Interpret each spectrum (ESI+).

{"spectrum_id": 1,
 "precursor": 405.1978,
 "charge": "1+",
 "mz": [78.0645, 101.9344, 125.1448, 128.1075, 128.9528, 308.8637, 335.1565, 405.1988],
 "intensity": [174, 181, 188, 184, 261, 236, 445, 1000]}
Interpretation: Not annotated. Retention time: 27.8 min. Collision energy 35.

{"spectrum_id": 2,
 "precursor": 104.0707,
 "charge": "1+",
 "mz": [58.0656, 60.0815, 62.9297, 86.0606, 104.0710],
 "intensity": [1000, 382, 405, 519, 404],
 "label": ["C3H8N+ (CH2O2 lost)", "C3H10N+ (CO2 lost)", "", "C4H8NO+ (H2O lost)", "C4H10NO2+ (precursor)"]}
Interpretation: C4H10NO2+; most likely C4H9NO2 as [M+H]+. No structure assigned. Class: Carboxylic acids and derivatives. Estimated probability 0.97. Retention time: 27.9 min. Collision energy 35.
Structure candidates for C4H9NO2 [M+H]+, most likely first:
- 3-aminoisobutanoic acid, CC(CN)C(=O)O 23%
- not listed 77%

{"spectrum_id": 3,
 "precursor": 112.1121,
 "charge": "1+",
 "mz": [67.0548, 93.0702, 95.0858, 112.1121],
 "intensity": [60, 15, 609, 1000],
 "label": ["C5H7+ (C2H7N lost)", "", "C7H11+ (NH3 lost)", "C7H14N+ (precursor)"]}
Interpretation: Composition C7H14N+; not identified further. Estimated probability 1.00. Retention time: 27.9 min. Collision energy 35.

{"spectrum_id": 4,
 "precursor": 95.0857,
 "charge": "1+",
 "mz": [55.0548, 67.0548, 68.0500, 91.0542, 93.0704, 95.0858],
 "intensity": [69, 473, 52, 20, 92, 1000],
 "label": ["C4H7+ (C3H4 lost)", "C5H7+ (C2H4 lost)", "", "", "", "C7H11+ (precursor)"]}
Interpretation: Composition C7H11+; not identified further. Estimated probability 0.99. Retention time: 28.0 min. Collision energy 35.

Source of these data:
Source: Mus musculus
MS platform: Thermo Q Exactive Orbitrap
Method: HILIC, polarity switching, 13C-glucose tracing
Material: placenta
Genotype: wild type
This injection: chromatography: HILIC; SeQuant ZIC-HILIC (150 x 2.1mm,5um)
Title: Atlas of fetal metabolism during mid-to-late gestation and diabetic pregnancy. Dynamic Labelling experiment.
